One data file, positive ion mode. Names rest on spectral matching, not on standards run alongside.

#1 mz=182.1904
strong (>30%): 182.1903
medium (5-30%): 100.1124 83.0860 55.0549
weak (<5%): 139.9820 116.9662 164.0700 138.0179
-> Composition C12H24N+; not identified further. RT 3.2 min.
Peak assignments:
- 55.0549 C4H7+
- 83.0860 C6H11+
- 100.1124 C6H14N+
- 182.1903 precursor

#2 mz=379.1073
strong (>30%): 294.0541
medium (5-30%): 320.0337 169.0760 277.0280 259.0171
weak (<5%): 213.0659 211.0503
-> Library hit: Torasemidecarboxylic acid; C16H18N4O5S; [M+H]+; CC(C)NC(=O)NS(=O)(=O)c1cnccc1Nc1cccc(C(=O)O)c1. RT 3.4 min.
Peak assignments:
- 259.0171 C12H7N2O3S+
- 277.0280 C12H9N2O4S+ (*S(=O)(=O)c1cnccc1Nc1cccc(C(=O)O)c1)
- 294.0541 C12H12N3O4S+ (*NS(=O)(=O)c1cnccc1Nc1cccc(C(=O)O)c1)
- 320.0337 C13H10N3O5S+ (*C(=O)NS(=O)(=O)c1cnccc1Nc1cccc(C(=O)O)c1)

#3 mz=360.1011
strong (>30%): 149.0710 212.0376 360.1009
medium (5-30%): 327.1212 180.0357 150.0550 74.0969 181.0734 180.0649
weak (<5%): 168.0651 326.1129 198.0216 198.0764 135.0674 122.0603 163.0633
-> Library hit: Omeprazole sulfide 5-carboxylic acid; C17H17N3O4S; [M+H]+; COc1ccc2[nH]c(SCc3ncc(C(=O)O)c(OC)c3C)nc2c1. A positional isomer or stereoisomer could give the same spectrum. RT 3.4 min.
Peak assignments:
- 122.0603 C7H8NO+
- 149.0710 C8H9N2O+ (*c1nc2cc(OC)ccc2[nH]1)
- 150.0550 C8H8NO2+
- 180.0357 C8H8N2OS+•
- 180.0649 C9H10NO3+ (*Cc1ncc(C(=O)O)c(OC)c1C)
- 212.0376 C9H10NO3S+ (*SCc1ncc(C(=O)O)c(OC)c1C)
- 327.1212 C17H17N3O4+•
- 360.1009 precursor

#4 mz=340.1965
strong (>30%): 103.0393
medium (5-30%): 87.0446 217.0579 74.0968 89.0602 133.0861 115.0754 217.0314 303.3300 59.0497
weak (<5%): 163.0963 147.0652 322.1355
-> Composition C14H30NO8+; not identified further. RT 3.3 min.
Candidates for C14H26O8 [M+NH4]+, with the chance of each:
- 1,4,7,10,13,16,19-heptaoxacyclohenicosan-2-one, O=C1COCCOCCOCCOCCOCCOCCO1: 0.13
- C=COCCOCCOCCOCCOCCOCC(=O)O: 0.05
- CC(C)(C)OC(=O)COCCOCCOCCOCC(=O)O: 0.03
- other: 0.79
Peak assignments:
- 59.0497 C3H7O+
- 87.0446 C4H7O2+
- 89.0602 C4H9O2+
- 103.0393 C4H7O3+
- 115.0754 C6H11O2+
- 133.0861 C6H13O3+
- 147.0652 C6H11O4+
- 163.0963 C7H15O4+

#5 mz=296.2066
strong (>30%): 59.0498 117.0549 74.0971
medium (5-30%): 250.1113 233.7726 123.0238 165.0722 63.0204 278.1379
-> Composition C13H30NO6+; not identified further. Class: Carboxylic acids and derivatives. RT 3.3 min.
Peak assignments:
- 59.0498 C3H7O+
- 117.0549 C5H9O3+

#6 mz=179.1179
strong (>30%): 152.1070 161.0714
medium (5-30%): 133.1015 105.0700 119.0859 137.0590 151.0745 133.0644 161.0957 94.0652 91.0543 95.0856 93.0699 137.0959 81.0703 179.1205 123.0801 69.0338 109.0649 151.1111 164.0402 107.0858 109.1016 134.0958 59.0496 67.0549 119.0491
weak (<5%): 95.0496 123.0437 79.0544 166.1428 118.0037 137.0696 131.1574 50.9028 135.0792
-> Composition C10H15N2O+; not identified further. RT 3.3 min.
Peak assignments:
- 59.0496 C3H7O+
- 67.0549 C5H7+
- 69.0338 C4H5O+
- 81.0703 C6H9+
- 91.0543 C7H7+
- 93.0699 C7H9+
- 94.0652 C6H8N+
- 95.0496 C6H7O+
- 95.0856 C7H11+
- 105.0700 C8H9+
- 107.0858 C8H11+
- 109.0649 C7H9O+
- 109.1016 C8H13+
- 119.0491 C8H7O+
- 119.0859 C9H11+
- 123.0801 C8H11O+
- 133.0644 C9H9O+
- 134.0958 C9H12N+
- 137.0959 C9H13O+
- 152.1070 C9H14NO+

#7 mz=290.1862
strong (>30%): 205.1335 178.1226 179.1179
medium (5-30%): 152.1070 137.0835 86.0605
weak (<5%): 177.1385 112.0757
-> Ion formula probably C16H24N3O2+. RT 3.6 min.
Peak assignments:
- 86.0605 C4H8NO+
- 152.1070 C9H14NO+
- 177.1385 C11H17N2+
- 178.1226 C11H16NO+
- 179.1179 C10H15N2O+
- 205.1335 C12H17N2O+

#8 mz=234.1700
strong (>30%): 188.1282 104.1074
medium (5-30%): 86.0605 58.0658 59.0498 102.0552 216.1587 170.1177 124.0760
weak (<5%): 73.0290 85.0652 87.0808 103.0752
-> Composition C11H24NO4+; not identified further. Class: Organooxygen compounds. RT 3.2 min.
Peak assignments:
- 58.0658 C3H8N+
- 59.0498 C3H7O+
- 73.0290 C3H5O2+
- 85.0652 C5H9O+
- 86.0605 C4H8NO+
- 102.0552 C4H8NO2+
- 104.1074 C5H14NO+
- 124.0760 C7H10NO+
- 170.1177 C9H16NO2+
- 188.1282 C9H18NO3+
- 216.1587 C11H22NO3+

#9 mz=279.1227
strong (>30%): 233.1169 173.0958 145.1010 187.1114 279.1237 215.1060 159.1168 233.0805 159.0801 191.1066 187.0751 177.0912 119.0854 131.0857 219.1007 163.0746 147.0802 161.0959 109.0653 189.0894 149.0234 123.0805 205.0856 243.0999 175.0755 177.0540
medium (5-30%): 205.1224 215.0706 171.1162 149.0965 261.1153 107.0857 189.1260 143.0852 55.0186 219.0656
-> Composition C15H19O5+; not identified further. RT 3.4 min.
Peak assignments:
- 55.0186 C3H3O+
- 107.0857 C8H11+
- 109.0653 C7H9O+
- 119.0854 C9H11+
- 123.0805 C8H11O+
- 131.0857 C10H11+
- 143.0852 C11H11+
- 145.1010 C11H13+
- 147.0802 C10H11O+
- 149.0234 C8H5O3+
- 149.0965 C10H13O+
- 159.0801 C11H11O+
- 159.1168 C12H15+
- 161.0959 C11H13O+
- 163.0746 C10H11O2+
- 171.1162 C13H15+
- 173.0958 C12H13O+
- 175.0755 C11H11O2+
- 177.0540 C10H9O3+
- 177.0912 C11H13O2+
- 187.0751 C12H11O2+
- 187.1114 C13H15O+
- 191.1066 C12H15O2+
- 205.0856 C12H13O3+
- 205.1224 C13H17O2+
- 215.0706 C13H11O3+
- 215.1060 C14H15O2+
- 219.0656 C12H11O4+
- 233.0805 C13H13O4+
- 233.1169 C14H17O3+
- 279.1237 precursor

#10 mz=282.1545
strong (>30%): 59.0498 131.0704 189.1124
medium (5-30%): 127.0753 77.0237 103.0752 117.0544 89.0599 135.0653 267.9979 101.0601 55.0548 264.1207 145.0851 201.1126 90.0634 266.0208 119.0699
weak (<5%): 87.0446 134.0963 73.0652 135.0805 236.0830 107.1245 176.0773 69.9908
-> Ion C11H24NO7+, likely [M+NH4]+ of C11H20O7; structure open. RT 3.4 min.
Peak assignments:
- 55.0548 C4H7+
- 59.0498 C3H7O+
- 73.0652 C4H9O+
- 77.0237 C2H5O3+
- 87.0446 C4H7O2+
- 89.0599 C4H9O2+
- 101.0601 C5H9O2+
- 103.0752 C5H11O2+
- 117.0544 C5H9O3+
- 119.0699 C5H11O3+
- 127.0753 C7H11O2+
- 131.0704 C6H11O3+
- 135.0653 C5H11O4+
- 135.0805 C9H11O+
- 189.1124 C9H17O4+
- 201.1126 C10H17O4+

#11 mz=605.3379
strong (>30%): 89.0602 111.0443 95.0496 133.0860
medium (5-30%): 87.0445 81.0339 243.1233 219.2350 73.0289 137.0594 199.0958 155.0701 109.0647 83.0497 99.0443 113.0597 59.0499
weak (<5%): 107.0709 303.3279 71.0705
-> Ion C26H53O15+; neutral C26H52O15, RDBE 1; structure open. RT 3.2 min.
Peak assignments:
- 59.0499 C3H7O+
- 73.0289 C3H5O2+
- 81.0339 C5H5O+
- 83.0497 C5H7O+
- 87.0445 C4H7O2+
- 89.0602 C4H9O2+
- 95.0496 C6H7O+
- 99.0443 C5H7O2+
- 107.0709 C4H11O3+
- 109.0647 C7H9O+
- 111.0443 C6H7O2+
- 113.0597 C6H9O2+
- 133.0860 C6H13O3+
- 137.0594 C8H9O2+
- 155.0701 C8H11O3+
- 199.0958 C10H15O4+
- 243.1233 C12H19O5+

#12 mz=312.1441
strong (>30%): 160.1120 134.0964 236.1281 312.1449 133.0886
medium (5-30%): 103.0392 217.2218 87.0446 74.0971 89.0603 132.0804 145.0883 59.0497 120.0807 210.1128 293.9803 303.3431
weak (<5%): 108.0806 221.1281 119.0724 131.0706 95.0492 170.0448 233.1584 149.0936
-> Ion C15H22NO6+, likely [M+H]+ of C15H21NO6; structure open. Class: Benzene and substituted derivatives. RT 3.1 min.
Candidates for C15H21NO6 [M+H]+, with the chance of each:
- Cc1cccc(N(CCOCC(=O)O)CCOCC(=O)O)c1 (in silico): 0.06
- Cc1ccc(N(CCOCC(=O)O)CCOCC(=O)O)cc1 (in silico): 0.03
- COC(=O)OCCN(CCOC(=O)OC)c1cccc(C)c1: 0.03
- other: 0.88
Peak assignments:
- 59.0497 C3H7O+
- 74.0971 C4H12N+
- 87.0446 C4H7O2+
- 89.0603 C4H9O2+
- 103.0392 C4H7O3+
- 108.0806 C7H10N+
- 120.0807 C8H10N+
- 131.0706 C6H11O3+
- 132.0804 C9H10N+
- 133.0886 C9H11N+•
- 134.0964 C9H12N+
- 145.0883 C10H11N+•
- 160.1120 C11H14N+
- 210.1128 C11H16NO3+
- 236.1281 C13H18NO3+
- 312.1449 precursor

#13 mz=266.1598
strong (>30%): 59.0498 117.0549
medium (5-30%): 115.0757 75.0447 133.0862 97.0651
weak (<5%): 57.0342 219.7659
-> Ion C11H24NO6+, likely [M+NH4]+ of C11H20O6; structure open. RT 3.2 min.
Peak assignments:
- 59.0498 C3H7O+
- 75.0447 C3H7O2+
- 97.0651 C6H9O+
- 115.0757 C6H11O2+
- 117.0549 C5H9O3+
- 133.0862 C6H13O3+

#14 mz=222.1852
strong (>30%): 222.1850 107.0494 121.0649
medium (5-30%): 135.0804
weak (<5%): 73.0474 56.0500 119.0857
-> Composition C14H24NO+; not identified further. Class: Benzene and substituted derivatives. RT 3.3 min.
Peak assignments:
- 107.0494 C7H7O+
- 121.0649 C8H9O+
- 135.0804 C9H11O+
- 222.1850 precursor

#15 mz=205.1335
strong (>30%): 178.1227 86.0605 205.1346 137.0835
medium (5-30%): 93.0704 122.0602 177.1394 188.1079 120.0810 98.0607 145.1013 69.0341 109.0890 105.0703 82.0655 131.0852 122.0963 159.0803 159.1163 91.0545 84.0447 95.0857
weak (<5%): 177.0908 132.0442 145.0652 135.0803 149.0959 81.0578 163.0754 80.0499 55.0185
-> Composition C12H17N2O+; not identified further. RT 3.3 min.
Peak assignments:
- 69.0341 C4H5O+
- 82.0655 C5H8N+
- 84.0447 C4H6NO+
- 86.0605 C4H8NO+
- 91.0545 C7H7+
- 93.0704 C7H9+
- 95.0857 C7H11+
- 98.0607 C5H8NO+
- 105.0703 C8H9+
- 120.0810 C8H10N+
- 122.0602 C7H8NO+
- 122.0963 C8H12N+
- 131.0852 C10H11+
- 132.0442 C8H6NO+
- 135.0803 C9H11O+
- 137.0835 C8H11NO+•
- 145.0652 C10H9O+
- 145.1013 C11H13+
- 159.0803 C11H11O+
- 177.1394 C11H17N2+
- 178.1227 C11H16NO+
- 188.1079 C12H14NO+
- 205.1346 precursor

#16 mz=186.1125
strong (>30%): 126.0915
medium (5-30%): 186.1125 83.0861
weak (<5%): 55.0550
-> Composition C9H16NO3+; not identified further. RT 3.5 min.
Peak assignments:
- 55.0550 C4H7+
- 83.0861 C6H11+
- 126.0915 C7H12NO+
- 186.1125 precursor

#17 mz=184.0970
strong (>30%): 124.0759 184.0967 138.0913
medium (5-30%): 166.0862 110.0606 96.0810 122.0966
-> Ion C9H14NO3+, likely [M+H]+ of C9H13NO3; structure open. RT 3.2 min.
Candidates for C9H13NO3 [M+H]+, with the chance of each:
- CC1(C)OC(=O)C2C(=O)NCCC21: 0.07
- O=C(O)CC12CCCN1C(=O)CC2 (in silico): 0.04
- other: 0.89
Peak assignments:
- 96.0810 C6H10N+
- 110.0606 C6H8NO+
- 122.0966 C8H12N+
- 124.0759 C7H10NO+
- 138.0913 C8H12NO+
- 166.0862 C9H12NO2+
- 184.0967 precursor

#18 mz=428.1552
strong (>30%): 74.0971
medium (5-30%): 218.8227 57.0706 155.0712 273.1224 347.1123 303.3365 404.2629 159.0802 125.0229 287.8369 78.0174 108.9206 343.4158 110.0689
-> Not annotated. RT 3.5 min.

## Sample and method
Source given for the study: environmental samples
Instrument: Q Exactive HF
Preparation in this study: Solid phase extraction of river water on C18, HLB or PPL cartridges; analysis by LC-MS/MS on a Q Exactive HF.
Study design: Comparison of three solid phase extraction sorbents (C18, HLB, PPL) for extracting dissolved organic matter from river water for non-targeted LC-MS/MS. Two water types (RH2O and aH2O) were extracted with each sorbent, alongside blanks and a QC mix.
Extract: HLB solid phase extraction
Material: river water dissolved organic matter
Project: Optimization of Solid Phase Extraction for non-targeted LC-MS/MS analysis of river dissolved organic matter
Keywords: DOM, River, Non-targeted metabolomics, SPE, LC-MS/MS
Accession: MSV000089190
